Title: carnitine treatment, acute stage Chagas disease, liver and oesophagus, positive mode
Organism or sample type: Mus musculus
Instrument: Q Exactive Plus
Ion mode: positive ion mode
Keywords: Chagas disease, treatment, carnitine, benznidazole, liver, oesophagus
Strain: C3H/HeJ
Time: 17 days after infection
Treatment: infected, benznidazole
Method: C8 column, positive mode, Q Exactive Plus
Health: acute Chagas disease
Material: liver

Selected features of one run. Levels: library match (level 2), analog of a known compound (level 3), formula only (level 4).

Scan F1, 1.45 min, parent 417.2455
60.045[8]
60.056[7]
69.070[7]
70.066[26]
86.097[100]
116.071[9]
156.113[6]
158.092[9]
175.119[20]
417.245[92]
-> Peaks explained: 175.119 C6H15N4O2+, 158.092 C6H12N3O2+, 116.071 C5H10NO2+, 86.097 C5H12N+, 70.066 C4H8N+, 60.045 C2H6NO+. Likely formula C17H32N6O6 ([M+H]+, ion C17H33N6O6+). Likely class: Polypeptides. (p = 1.00)

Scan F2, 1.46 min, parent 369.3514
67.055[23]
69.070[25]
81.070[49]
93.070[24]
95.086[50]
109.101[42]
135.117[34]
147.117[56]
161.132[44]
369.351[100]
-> Main product ions: 161.132 C12H17+, 147.117 C11H15+, 135.117 C10H15+, 109.101 C8H13+, 95.086 C7H11+, 81.070 C6H9+. The ion is C27H45+. Likely class: Steroids and steroid derivatives. (p = 1.00)

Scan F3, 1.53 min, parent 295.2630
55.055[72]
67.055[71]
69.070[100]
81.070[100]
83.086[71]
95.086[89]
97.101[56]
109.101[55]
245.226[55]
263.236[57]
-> Fragments: 81.070 C6H9+, 69.070 C5H9+. FA 18:1;O methyl ester, C19H36O3, [M+H-H2O]+ (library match). Only the carbons, unsaturation and extra oxygens of the chain are known. Compound class: fatty acid ester.

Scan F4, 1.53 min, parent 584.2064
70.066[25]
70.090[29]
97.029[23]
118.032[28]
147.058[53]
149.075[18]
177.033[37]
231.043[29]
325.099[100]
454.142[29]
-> Peaks explained: 454.142 C15H28N5O7S2+, 147.058 C5H11N2OS+. Likely formula C21H37N5O10S2 ([M+H]+, ion C21H38N5O10S2+). (p = 0.90).
Structure candidates for C21H37N5O10S2 [M+H]+, most likely first: CC(C)(CO)C(O)C(=O)NCCC(=O)NCCSSCC(NC(=O)CCC(N)C(=O)O)C(=O)NCC(=O)O (in silico) (23%) | something else (77%)

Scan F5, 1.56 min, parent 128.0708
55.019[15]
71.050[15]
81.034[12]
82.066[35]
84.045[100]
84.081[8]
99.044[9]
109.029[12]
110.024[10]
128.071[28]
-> The ion is C6H10NO2+. (p = 1.00)

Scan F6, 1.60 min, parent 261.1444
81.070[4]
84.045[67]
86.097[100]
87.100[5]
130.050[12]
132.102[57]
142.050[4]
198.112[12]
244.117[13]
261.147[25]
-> Main product ions: 86.097 C5H12N+, 84.045 C4H6NO+. Level 2: gamma-Glutamylleucine | C11H20N2O5 | [M+H]+ | CC(C)CC(NC(=O)CCC(N)C(=O)O)C(=O)O No standard was run, so an isomer is possible. Compound class: Organic acids and derivatives > Carboxylic acids and derivatives.

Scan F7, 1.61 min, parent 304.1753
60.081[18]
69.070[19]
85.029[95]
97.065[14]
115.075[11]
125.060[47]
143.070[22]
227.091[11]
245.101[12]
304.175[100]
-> Fragments: 143.070 C7H11O3+, 125.060 C7H9O2+, 85.029 C4H5O2+. Lipid: CAR 7:1;O2 (C14H25NO6, [M+H]+). The places of the oxygens and of any double bond are not determined.

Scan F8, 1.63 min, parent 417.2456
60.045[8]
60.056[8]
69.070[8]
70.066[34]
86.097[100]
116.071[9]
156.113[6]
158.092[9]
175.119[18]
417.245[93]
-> Main product ions: 86.097 C5H12N+, 70.066 C4H8N+. Likely formula C17H32N6O6 ([M+H]+, ion C17H33N6O6+). Likely class: Polypeptides. (p = 1.00)

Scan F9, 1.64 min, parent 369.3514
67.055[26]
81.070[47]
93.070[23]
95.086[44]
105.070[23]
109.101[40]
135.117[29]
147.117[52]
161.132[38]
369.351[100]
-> Fragments: 161.132 C12H17+, 147.117 C11H15+, 135.117 C10H15+, 109.101 C8H13+, 95.086 C7H11+, 81.070 C6H9+. Level 4: C27H45+.

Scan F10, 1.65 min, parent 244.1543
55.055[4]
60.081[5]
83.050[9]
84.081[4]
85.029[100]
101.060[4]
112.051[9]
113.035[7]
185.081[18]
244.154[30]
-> Main product ions: 185.081 C9H13O4+, 85.029 C4H5O2+, 83.050 C5H7O+. Level 3: CAR 5:1 | C12H21NO4 | [M+H]+.

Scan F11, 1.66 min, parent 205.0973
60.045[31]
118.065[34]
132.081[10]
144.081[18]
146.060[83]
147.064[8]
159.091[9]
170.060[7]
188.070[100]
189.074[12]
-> Peaks explained: 188.070 C11H10NO2+, 146.060 C9H8NO+. Putatively Tryptophan (C11H12N2O2, [M+H]+): c12ccccc1[nH]cc2CC(N)C(=O)O Ambiguous: O=C(O)CNCc1c[nH]c2ccccc12 fits too. (Indoles and derivatives)

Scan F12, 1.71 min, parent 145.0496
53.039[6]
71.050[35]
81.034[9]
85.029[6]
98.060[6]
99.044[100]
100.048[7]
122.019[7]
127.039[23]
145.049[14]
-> Assigned ions: 99.044 C5H7O2+, 71.050 C4H7O+. The ion is C6H9O4+. (p = 1.00)

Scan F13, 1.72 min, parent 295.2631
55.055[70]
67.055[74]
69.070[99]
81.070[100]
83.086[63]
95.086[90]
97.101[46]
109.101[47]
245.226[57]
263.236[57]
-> Fragment formulas: 95.086 C7H11+, 81.070 C6H9+, 69.070 C5H9+. [M+H-H2O]+ of FA 18:1;O methyl ester, C19H36O3; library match, given at the level the spectrum supports. Belongs to fatty acid ester.

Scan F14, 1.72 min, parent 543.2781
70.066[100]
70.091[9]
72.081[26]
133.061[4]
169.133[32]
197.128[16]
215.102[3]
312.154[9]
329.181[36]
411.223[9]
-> Peaks explained: 197.128 C10H17N2O2+, 169.133 C9H17N2O+, 72.081 C4H10N+, 70.066 C4H8N+. Likely formula C23H38N6O9 ([M+H]+, ion C23H39N6O9+). Likely class: Polypeptides. (p = 0.98).
Structure candidates for C23H38N6O9 [M+H]+, most likely first: CC(C)C(N)C(=O)NC(CC(=O)O)C(=O)N1CCCC1C(=O)NC(C(=O)NC(CC(N)=O)C(=O)O)C(C)C (in silico) (20%) | something else (80%)

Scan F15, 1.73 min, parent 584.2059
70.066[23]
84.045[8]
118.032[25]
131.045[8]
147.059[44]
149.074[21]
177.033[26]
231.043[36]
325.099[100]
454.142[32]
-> Main product ions: 325.099 C9H17N4O9+, 147.059 C5H11N2OS+. Likely formula C21H37N5O10S2 ([M+H]+, ion C21H38N5O10S2+). (p = 0.92).
Structure candidates for C21H37N5O10S2 [M+H]+, most likely first: CC(C)(CO)C(O)C(=O)NCCC(=O)NCCSSCC(NC(=O)CCC(N)C(=O)O)C(=O)NCC(=O)O (in silico) (23%) | something else (77%)

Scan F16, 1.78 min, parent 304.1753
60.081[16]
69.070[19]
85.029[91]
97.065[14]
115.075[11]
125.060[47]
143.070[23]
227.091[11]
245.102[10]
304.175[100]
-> Fragment formulas: 143.070 C7H11O3+, 125.060 C7H9O2+, 97.065 C6H9O+, 85.029 C4H5O2+, 69.070 C5H9+, 60.081 C3H10N+. acylcarnitine; CAR 7:1;O2; C14H25NO6; [M+H]+.

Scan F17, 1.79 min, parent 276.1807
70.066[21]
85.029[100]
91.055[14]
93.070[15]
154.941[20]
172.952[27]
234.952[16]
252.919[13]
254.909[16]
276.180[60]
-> Assigned ions: 93.070 C7H9+, 91.055 C7H7+, 85.029 C4H5O2+, 70.066 C4H8N+. acylcarnitine; CAR 6:0;O; C13H25NO5; [M+H]+. Only the carbons, unsaturation and extra oxygens of the chain are known.

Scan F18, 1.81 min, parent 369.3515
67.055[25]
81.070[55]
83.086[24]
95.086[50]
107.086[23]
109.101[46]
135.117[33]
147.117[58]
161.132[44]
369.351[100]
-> Fragments: 161.132 C12H17+, 147.117 C11H15+, 135.117 C10H15+, 109.101 C8H13+, 95.086 C7H11+, 81.070 C6H9+. The ion is C27H45+. Likely class: Steroids and steroid derivatives. (p = 1.00)

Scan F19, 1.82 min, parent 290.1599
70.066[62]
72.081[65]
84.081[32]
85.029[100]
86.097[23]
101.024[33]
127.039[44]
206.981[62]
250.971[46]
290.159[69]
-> Main product ions: 85.029 C4H5O2+, 72.081 C4H10N+, 70.066 C4H8N+. [M+H]+ of CAR 6:1;O2, C13H23NO6 (rule-based lipid annotation). Only the carbons, unsaturation and extra oxygens of the chain are known.

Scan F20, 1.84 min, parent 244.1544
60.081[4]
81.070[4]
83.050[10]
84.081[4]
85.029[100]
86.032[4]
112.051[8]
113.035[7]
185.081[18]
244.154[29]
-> Peaks explained: 185.081 C9H13O4+, 85.029 C4H5O2+, 83.050 C5H7O+, 60.081 C3H10N+. Lipid: CAR 5:1 (C12H21NO4, [M+H]+).

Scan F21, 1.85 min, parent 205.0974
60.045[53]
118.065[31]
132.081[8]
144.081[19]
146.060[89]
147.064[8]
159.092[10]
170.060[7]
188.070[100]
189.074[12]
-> Fragment formulas: 188.070 C11H10NO2+, 146.060 C9H8NO+, 144.081 C10H10N+, 118.065 C8H8N+. C11H12N2O2, [M+H]+: Tryptophan or an isomer (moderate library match). c1ccc2c(CC(N)C(=O)O)c[nH]c2c1 The spectrum does not separate it from O=C(O)CNCc1c[nH]c2ccccc12. Class: Organoheterocyclic compounds / Indoles and derivatives.

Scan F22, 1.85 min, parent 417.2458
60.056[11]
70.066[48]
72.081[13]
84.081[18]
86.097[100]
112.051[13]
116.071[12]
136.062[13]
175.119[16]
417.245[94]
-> Assigned ions: 175.119 C6H15N4O2+, 112.051 C4H6N3O+, 86.097 C5H12N+, 84.081 C5H10N+, 72.081 C4H10N+, 70.066 C4H8N+. Likely formula C17H32N6O6 ([M+H]+, ion C17H33N6O6+). Likely class: Polypeptides. (p = 0.96)

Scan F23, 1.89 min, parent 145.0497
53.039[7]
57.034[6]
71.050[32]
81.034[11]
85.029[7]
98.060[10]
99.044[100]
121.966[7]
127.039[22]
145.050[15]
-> Fragments: 127.039 C6H7O3+, 99.044 C5H7O2+, 71.050 C4H7O+. The ion is C6H9O4+. (p = 1.00)

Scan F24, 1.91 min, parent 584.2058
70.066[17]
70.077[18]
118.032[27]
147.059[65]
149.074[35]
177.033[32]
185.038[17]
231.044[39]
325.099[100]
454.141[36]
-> Peaks explained: 454.141 C18H24N5O7S+, 325.099 C9H17N4O9+, 147.059 C5H11N2OS+. Likely formula C21H37N5O10S2 ([M+H]+, ion C21H38N5O10S2+). (p = 0.92).
Structure candidates for C21H37N5O10S2 [M+H]+, most likely first: CC(C)(CO)C(O)C(=O)NCCC(=O)NCCSSCC(NC(=O)CCC(N)C(=O)O)C(=O)NCC(=O)O (in silico) (23%) | something else (77%)

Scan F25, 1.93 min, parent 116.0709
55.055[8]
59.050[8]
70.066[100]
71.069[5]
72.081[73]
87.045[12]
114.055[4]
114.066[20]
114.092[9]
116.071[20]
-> Fragment formulas: 87.045 C4H7O2+, 72.081 C4H10N+, 70.066 C4H8N+, 59.050 C3H7O+, 55.055 C4H7+. Likely formula C5H9NO2 ([M+H]+, ion C5H10NO2+). Likely class: Carboxylic acids and derivatives. (p = 0.97).
Structure candidates for C5H9NO2 [M+H]+, most likely first: Proline, O=C(O)C1CCCN1 (34%) | 2-imino-3-methylbutanoic acid, CC(C)C(=N)C(=O)O (4%) | 2-(prop-1-enylamino)acetic acid, CC=CNCC(=O)O (3%) | something else (59%)

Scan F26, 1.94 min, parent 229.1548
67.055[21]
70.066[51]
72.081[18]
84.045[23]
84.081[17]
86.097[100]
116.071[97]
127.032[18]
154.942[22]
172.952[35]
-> Fragments: 116.071 C5H10NO2+, 86.097 C5H12N+, 84.045 C4H6NO+, 72.081 C4H10N+, 70.066 C4H8N+, 67.055 C5H7+. Likely formula C11H20N2O3 ([M+H]+, ion C11H21N2O3+). Likely class: Carboxylic acids and derivatives. (p = 0.91)

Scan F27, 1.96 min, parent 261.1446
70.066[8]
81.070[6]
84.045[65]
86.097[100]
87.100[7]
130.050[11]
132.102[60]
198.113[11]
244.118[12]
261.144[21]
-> The precursor loses H3N (ammonia) to 244.118, C5H7NO3 (pyroglutamic acid) to 132.102. Marker ions: 86.097 leucine/isoleucine immonium. [M+H]+, C11H20N2O5, CC(C)CC(NC(=O)CCC(N)C(=O)O)C(=O)O, gamma-Glutamylleucine [level 2] A positional isomer or stereoisomer could give the same spectrum. (Organic acids and derivatives / Carboxylic acids and derivatives)

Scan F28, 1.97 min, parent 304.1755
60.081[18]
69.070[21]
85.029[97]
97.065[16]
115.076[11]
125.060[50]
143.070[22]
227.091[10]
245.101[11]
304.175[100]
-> Fragments: 143.070 C7H11O3+, 125.060 C7H9O2+, 85.029 C4H5O2+, 69.070 C5H9+. Lipid: CAR 7:1;O2 (C14H25NO6, [M+H]+). Only the carbons, unsaturation and extra oxygens of the chain are known.

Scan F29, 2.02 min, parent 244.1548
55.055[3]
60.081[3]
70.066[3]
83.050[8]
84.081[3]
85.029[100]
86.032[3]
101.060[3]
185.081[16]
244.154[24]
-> Fragment formulas: 185.081 C9H13O4+, 85.029 C4H5O2+, 83.050 C5H7O+, 60.081 C3H10N+. [M]+ of CAR 5:1, C12H22NO4; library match, given at the level the spectrum supports. Class: acylcarnitine.

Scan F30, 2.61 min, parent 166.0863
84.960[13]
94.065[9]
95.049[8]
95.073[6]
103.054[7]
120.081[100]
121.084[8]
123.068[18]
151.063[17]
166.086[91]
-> Fragments: 120.081 C8H10N+, 103.054 C8H7+, 95.049 C6H7O+, 94.065 C6H8N+. Likely formula C9H11NO2 ([M+H]+, ion C9H12NO2+). (p = 0.95)

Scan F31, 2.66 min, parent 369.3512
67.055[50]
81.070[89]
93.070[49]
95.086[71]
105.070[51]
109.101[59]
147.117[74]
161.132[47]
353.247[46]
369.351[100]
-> Assigned ions: 147.117 C11H15+, 109.101 C8H13+, 105.070 C8H9+, 95.086 C7H11+, 81.070 C6H9+, 67.055 C5H7+. The ion is C27H45+. Likely class: Steroids and steroid derivatives. (p = 1.00)

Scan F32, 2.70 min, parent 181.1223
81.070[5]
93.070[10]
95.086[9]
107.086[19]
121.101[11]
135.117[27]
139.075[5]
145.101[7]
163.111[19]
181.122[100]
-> Neutral losses: H2O (water) to 163.111, CH2O2 (formic acid (or H2O + CO)) to 135.117, C3H6O2 (methyl acetate or propionic acid) to 107.086. [M+H]+ of Dihydroactinidiolide (C11H16O2); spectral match. C1CCC2(C)OC(=O)C=C2C1(C)C. Belongs to Organoheterocyclic compounds / Benzofurans.

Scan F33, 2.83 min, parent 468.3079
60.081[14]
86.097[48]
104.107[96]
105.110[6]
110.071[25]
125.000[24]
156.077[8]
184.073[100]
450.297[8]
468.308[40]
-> Fragments are those of a lysophosphatidylcholine. Mass fits LPC 14:0, C22H46NO7P, as [M+H]+. Branching and the place of the chain on the backbone are not determined.

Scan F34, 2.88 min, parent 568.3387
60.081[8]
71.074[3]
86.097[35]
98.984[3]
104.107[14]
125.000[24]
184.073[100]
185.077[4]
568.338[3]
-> Peaks explained: 184.073 C5H15NO4P+, 125.000 C2H6O4P+, 86.097 C5H12N+. Lipid: LPC 22:6 (C30H50NO7P, [M+H]+). The chain is known only by its carbons and double bonds.

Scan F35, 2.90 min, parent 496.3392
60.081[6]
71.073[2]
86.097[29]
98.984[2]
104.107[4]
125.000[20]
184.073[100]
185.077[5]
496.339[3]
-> Main product ions: 184.073 C5H15NO4P+, 86.097 C5H12N+. Level 3: LPC 16:0 | C24H50NO7P | [M+H]+.

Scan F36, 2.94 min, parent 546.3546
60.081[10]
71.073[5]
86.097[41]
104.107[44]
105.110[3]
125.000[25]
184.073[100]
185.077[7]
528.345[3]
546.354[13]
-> Peaks explained: 184.073 C5H15NO4P+, 125.000 C2H6O4P+, 104.107 C5H14NO+, 86.097 C5H12N+. lysophosphatidylcholine; LPC 20:3; C28H52NO7P; [M+H]+.

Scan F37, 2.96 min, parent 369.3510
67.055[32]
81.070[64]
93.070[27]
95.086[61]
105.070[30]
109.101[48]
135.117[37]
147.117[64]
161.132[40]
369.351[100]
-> Main product ions: 161.132 C12H17+, 147.117 C11H15+, 135.117 C10H15+, 109.101 C8H13+, 95.086 C7H11+, 81.070 C6H9+. The ion is best explained as C27H45+.

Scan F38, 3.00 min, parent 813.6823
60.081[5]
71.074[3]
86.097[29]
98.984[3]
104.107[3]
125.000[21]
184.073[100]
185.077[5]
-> Fragments: 184.073 C5H15NO4P+, 125.000 C2H6O4P+, 86.097 C5H12N+. SM 42:2;O2, C47H93N2O6P, [M+H]+; sphingomyelin by its class-specific fragments.
